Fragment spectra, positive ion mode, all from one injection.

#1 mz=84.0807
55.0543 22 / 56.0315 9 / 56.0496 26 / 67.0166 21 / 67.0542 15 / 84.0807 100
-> The ion is C5H10N+. (p = 1.00). Eluted at 0.1 min.
Fragment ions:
55.0543: C4H7+
56.0496: C3H6N+
67.0542: C5H7+
84.0807: C5H10N+ precursor

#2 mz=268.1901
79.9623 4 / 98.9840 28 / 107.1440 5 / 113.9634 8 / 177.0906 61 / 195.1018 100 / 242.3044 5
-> The ion is C15H26NO3+. (p = 0.99). Eluted at 0.2 min.
Fragment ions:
195.1018: C11H15O3+

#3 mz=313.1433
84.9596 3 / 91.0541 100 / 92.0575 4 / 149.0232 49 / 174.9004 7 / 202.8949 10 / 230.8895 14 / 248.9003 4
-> Benzyl butyl phthalate, CCCCOC(=O)c1ccccc1C(=O)OCc1ccccc1 or a close isomer (C19H20O4, [M+H]+). (p = 0.98). Eluted at 0.2 min.
Fragment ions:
91.0541: C7H7+
149.0232: C8H5O3+
Chance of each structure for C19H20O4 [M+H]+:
47% Benzyl butyl phthalate, CCCCOC(=O)c1ccccc1C(=O)OCc1ccccc1
53% other

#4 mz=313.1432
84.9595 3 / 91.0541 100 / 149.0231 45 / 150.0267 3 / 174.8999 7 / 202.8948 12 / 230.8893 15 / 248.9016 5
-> Benzyl butyl phthalate, CCCCOC(=O)c1ccccc1C(=O)OCc1ccccc1 or a close isomer (C19H20O4, [M+H]+). Likely class: Benzene and substituted derivatives. (p = 0.98). Eluted at 0.4 min.
Fragment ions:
91.0541: C7H7+
149.0231: C8H5O3+
Chance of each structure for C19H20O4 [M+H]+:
47% Benzyl butyl phthalate, CCCCOC(=O)c1ccccc1C(=O)OCc1ccccc1
53% other

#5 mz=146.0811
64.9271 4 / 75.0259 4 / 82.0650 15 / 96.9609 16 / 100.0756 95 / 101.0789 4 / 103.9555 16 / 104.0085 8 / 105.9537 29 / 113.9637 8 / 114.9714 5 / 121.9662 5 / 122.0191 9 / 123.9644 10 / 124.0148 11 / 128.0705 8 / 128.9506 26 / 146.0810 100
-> C6H12NO3+; most likely C6H11NO3 as [M+H]+. No structure assigned. (p = 0.94). Eluted at 0.4 min.
Fragment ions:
82.0650: C5H8N+
100.0756: C5H10NO+
128.0705: C6H10NO2+
146.0810: C6H12NO3+ precursor

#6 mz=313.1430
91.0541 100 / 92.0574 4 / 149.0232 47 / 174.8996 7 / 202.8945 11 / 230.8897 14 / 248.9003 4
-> Benzyl butyl phthalate, CCCCOC(=O)c1ccccc1C(=O)OCc1ccccc1 or a close isomer (C19H20O4, [M+H]+). (p = 0.98). Eluted at 0.6 min.
Fragment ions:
91.0541: C7H7+
149.0232: C8H5O3+
Chance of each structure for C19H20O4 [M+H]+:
47% Benzyl butyl phthalate, CCCCOC(=O)c1ccccc1C(=O)OCc1ccccc1
53% other

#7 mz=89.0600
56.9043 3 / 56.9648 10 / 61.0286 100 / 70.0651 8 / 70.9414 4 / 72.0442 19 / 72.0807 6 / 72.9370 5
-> The ion is C4H9O2+. Possibly formed in the source. (p = 0.98). Eluted at 0.6 min.
Fragment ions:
61.0286: C2H5O2+

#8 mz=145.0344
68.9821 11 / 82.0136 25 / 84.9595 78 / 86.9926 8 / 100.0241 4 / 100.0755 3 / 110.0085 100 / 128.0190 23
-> Unknown. Eluted at 0.9 min.

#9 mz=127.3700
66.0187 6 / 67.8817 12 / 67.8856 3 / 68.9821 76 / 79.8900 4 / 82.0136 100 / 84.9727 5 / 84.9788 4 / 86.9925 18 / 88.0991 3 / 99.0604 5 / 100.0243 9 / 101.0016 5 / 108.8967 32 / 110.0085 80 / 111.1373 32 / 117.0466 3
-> Unknown. Eluted at 0.9 min.

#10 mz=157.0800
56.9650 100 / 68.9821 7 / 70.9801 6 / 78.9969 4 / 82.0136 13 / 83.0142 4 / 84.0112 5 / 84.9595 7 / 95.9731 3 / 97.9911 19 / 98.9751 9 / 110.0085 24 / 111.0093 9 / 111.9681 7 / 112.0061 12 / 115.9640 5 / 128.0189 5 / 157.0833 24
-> Unknown. Eluted at 1.0 min.

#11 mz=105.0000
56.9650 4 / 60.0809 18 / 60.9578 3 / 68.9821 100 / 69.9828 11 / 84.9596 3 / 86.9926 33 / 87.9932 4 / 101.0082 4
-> Unknown. Eluted at 1.0 min.

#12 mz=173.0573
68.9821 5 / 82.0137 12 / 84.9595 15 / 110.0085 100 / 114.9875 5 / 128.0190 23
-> Not annotated. Eluted at 1.0 min.

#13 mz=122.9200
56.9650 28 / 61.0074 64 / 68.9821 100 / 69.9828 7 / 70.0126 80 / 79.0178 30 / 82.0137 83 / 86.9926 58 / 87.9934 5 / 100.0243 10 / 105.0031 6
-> No annotation. Eluted at 1.1 min.

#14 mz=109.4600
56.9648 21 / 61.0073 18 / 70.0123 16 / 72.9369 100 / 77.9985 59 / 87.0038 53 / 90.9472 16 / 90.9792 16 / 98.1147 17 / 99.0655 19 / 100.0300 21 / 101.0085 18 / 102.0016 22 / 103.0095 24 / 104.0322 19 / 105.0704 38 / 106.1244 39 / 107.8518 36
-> No confident match or formula. Eluted at 1.2 min.

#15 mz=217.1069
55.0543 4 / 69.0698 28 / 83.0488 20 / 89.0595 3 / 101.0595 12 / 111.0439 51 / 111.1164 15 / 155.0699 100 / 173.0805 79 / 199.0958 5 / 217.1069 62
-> The ion is C10H17O5+. (p = 0.93). Eluted at 1.2 min.
Fragment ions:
69.0698: C5H9+
83.0488: C5H7O+
101.0595: C5H9O2+
111.0439: C6H7O2+
111.1164: C8H15+
155.0699: C8H11O3+
173.0805: C8H13O4+
199.0958: C10H15O4+
217.1069: C10H17O5+ precursor

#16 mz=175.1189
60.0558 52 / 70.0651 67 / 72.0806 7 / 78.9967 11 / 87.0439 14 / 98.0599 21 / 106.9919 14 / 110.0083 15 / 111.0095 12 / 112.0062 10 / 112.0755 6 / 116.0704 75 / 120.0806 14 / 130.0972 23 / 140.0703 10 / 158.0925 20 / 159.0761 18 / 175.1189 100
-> Tentative: Arginine (C6H14N4O2, [M+H]+), N=C(N)NCCCC(N)C(=O)O, or a close isomer. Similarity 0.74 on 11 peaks. Eluted at 1.2 min.
Fragment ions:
70.0651: C4H8N+
72.0806: C4H10N+
98.0599: C5H8NO+
116.0704: C5H10NO2+
130.0972: C5H12N3O+
158.0925: C6H12N3O2+
175.1189: C6H15N4O2+ precursor

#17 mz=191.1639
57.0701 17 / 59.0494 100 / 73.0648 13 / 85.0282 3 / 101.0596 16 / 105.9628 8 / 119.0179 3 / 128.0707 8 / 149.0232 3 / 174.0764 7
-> C10H23O3+; most likely C10H22O3 as [M+H]+. No structure assigned. (p = 0.91). Eluted at 1.3 min.
Fragment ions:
57.0701: C4H9+
59.0494: C3H7O+
73.0648: C4H9O+
101.0596: C5H9O2+
Chance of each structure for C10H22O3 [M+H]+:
7% 1-(1-butoxypropan-2-yloxy)propan-2-ol, CCCCOCC(C)OCC(C)O
7% 3-(3-butoxypropoxy)propan-1-ol, CCCCOCCCOCCCO (in silico)
86% other

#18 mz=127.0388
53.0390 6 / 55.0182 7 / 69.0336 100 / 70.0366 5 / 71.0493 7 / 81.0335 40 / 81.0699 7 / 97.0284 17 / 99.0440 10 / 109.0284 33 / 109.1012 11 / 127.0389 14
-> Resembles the [M+H-H2O]+ spectrum of Monomethyl glutaric acid (COC(=O)CCCC(=O)O, m/z 129.0546); the precursor differs by -H2. Ion formula C6H7O3+. The scaffold is a hypothesis. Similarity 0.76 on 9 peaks. Eluted at 1.4 min.
Fragment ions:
53.0390: C4H5+
55.0182: C3H3O+
69.0336: C4H5O+
71.0493: C4H7O+
81.0335: C5H5O+
97.0284: C5H5O2+
99.0440: C5H7O2+
109.0284: C6H5O2+
127.0389: C6H7O3+ precursor

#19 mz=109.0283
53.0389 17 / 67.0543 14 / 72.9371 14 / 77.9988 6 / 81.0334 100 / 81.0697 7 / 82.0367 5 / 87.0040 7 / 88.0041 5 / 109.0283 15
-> The ion is C6H5O2+. Possibly formed in the source. (p = 1.00). Eluted at 1.4 min.
Fragment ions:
53.0389: C4H5+
81.0334: C5H5O+
109.0283: C6H5O2+ precursor

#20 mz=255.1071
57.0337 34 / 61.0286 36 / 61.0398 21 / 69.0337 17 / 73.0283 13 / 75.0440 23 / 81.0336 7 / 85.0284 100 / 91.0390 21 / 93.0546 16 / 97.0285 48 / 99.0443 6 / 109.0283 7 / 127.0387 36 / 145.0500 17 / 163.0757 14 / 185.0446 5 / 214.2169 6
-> C9H19O8+; most likely C9H18O8 as [M+H]+. No structure assigned. (p = 0.96). Eluted at 1.5 min.
Fragment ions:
57.0337: C3H5O+
61.0286: C2H5O2+
69.0337: C4H5O+
73.0283: C3H5O2+
75.0440: C3H7O2+
81.0336: C5H5O+
85.0284: C4H5O2+
91.0390: C3H7O3+
93.0546: C3H9O3+
97.0285: C5H5O2+
99.0443: C5H7O2+
109.0283: C6H5O2+
127.0387: C6H7O3+
145.0500: C6H9O4+
185.0446: C8H9O5+
Chance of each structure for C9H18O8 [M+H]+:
45% OCC(O)COC1OC(CO)C(O)C(O)C1O
22% 2-(alpha-galactosyl)glycerol, OCC(CO)OC1OC(CO)C(O)C(O)C1O
5% OCC(CO)OC1(O)COC(CO)C(O)C1O
28% other

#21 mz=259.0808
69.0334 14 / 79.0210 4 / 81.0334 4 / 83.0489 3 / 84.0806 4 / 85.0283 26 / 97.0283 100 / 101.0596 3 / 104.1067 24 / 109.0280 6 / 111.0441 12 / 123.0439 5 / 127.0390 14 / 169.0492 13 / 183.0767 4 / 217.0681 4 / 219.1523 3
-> The ion is C11H15O7+. (p = 0.99). Eluted at 1.5 min.
Fragment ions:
69.0334: C4H5O+
81.0334: C5H5O+
85.0283: C4H5O2+
97.0283: C5H5O2+
109.0280: C6H5O2+
111.0441: C6H7O2+
123.0439: C7H7O2+
127.0390: C6H7O3+
169.0492: C8H9O4+

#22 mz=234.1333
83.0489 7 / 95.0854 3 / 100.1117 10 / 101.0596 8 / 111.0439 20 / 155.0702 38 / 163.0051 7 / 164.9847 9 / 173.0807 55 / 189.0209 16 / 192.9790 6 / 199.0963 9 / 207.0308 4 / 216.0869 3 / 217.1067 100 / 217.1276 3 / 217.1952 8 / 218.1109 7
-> The ion is C10H20NO5+. (p = 1.00). Eluted at 1.5 min.
Fragment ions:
83.0489: C5H7O+
101.0596: C5H9O2+
111.0439: C6H7O2+
155.0702: C8H11O3+
173.0807: C8H13O4+
199.0963: C10H15O4+
217.1067: C10H17O5+

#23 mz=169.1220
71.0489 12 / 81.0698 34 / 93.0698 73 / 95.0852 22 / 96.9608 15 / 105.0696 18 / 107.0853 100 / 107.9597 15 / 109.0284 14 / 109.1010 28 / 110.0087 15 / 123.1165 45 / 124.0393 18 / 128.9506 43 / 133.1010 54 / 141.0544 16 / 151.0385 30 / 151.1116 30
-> C10H17O2+; most likely C10H16O2 as [M+H]+. No structure assigned. (p = 0.94). Eluted at 1.5 min.
Fragment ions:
71.0489: C4H7O+
81.0698: C6H9+
93.0698: C7H9+
95.0852: C7H11+
105.0696: C8H9+
107.0853: C8H11+
109.1010: C8H13+
123.1165: C9H15+
133.1010: C10H13+
151.1116: C10H15O+

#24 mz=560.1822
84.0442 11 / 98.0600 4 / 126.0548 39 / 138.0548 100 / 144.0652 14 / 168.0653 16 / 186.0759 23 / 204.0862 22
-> The ion is C20H34NO17+. (p = 0.99). Eluted at 1.6 min.
Fragment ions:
84.0442: C4H6NO+
126.0548: C6H8NO2+
138.0548: C7H8NO2+
144.0652: C6H10NO3+
168.0653: C8H10NO3+
186.0759: C8H12NO4+
204.0862: C8H14NO5+

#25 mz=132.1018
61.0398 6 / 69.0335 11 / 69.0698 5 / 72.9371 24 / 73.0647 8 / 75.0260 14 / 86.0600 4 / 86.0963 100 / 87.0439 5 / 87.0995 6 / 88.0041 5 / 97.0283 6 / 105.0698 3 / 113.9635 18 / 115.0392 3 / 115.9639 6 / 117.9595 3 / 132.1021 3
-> C6H14NO2+; most likely C6H13NO2 as [M+H]+. No structure assigned. (p = 0.96). Eluted at 1.6 min.
Fragment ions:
69.0335: C4H5O+
69.0698: C5H9+
73.0647: C4H9O+
86.0600: C4H8NO+
86.0963: C5H12N+
87.0439: C4H7O2+
132.1021: C6H14NO2+ precursor
Chance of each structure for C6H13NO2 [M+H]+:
24% Leucine, CC(C)CC(N)C(=O)O
11% Isoleucine, CCC(C)C(N)C(=O)O
3% Norleucine, CCCCC(N)C(=O)O
62% other

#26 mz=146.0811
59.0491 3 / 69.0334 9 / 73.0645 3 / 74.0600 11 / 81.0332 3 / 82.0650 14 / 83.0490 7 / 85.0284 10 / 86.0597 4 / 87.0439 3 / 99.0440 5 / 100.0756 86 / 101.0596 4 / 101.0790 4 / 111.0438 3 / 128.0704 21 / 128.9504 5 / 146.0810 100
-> C6H12NO3+; most likely C6H11NO3 as [M+H]+. No structure assigned. (p = 0.93). Eluted at 1.6 min.
Fragment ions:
69.0334: C4H5O+
74.0600: C3H8NO+
82.0650: C5H8N+
83.0490: C5H7O+
85.0284: C4H5O2+
86.0597: C4H8NO+
99.0440: C5H7O2+
100.0756: C5H10NO+
101.0596: C5H9O2+
128.0704: C6H10NO2+
146.0810: C6H12NO3+ precursor

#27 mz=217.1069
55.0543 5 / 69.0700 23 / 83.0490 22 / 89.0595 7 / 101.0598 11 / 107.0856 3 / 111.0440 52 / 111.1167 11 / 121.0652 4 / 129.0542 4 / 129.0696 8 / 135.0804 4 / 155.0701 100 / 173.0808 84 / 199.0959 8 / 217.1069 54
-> The ion is C10H17O5+. (p = 0.99). Eluted at 1.6 min.
Fragment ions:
55.0543: C4H7+
69.0700: C5H9+
83.0490: C5H7O+
89.0595: C4H9O2+
101.0598: C5H9O2+
111.0440: C6H7O2+
111.1167: C8H15+
121.0652: C8H9O+
155.0701: C8H11O3+
173.0808: C8H13O4+
199.0959: C10H15O4+
217.1069: C10H17O5+ precursor

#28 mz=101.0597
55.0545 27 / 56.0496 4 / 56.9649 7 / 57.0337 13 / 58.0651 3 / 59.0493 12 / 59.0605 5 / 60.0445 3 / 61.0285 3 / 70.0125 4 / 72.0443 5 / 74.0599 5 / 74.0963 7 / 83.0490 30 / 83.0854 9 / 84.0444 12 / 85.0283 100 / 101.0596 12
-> The ion is C5H9O2+. Possibly formed in the source. (p = 0.92). Eluted at 1.6 min.
Fragment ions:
55.0545: C4H7+
57.0337: C3H5O+
59.0493: C3H7O+
83.0490: C5H7O+
85.0283: C4H5O2+
101.0596: C5H9O2+ precursor

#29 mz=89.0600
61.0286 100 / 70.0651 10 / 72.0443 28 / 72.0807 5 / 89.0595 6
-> The ion is C4H9O2+. Possibly formed in the source. (p = 0.92). Eluted at 1.7 min.
Fragment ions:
61.0286: C2H5O2+
89.0595: C4H9O2+ precursor

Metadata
The study covers: Bacteria, Fungi
MS platform: Q Exactive Plus
Preparation in this study: Wood shavings (20 mg) extracted in 50/50 methanol/water overnight; swabs extracted in ethanol; dried and reconstituted in 5% acetonitrile/water with 0.1% formic acid; reverse phase LC-MS/MS on Q Exactive Plus.
This injection: method: reverse phase LC-MS/MS, Q Exactive Plus; material: wood shavings extract; extract: 50% methanol soak
Dataset: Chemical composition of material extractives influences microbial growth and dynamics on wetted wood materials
Tags: metabolomics, built environment, wood
Repository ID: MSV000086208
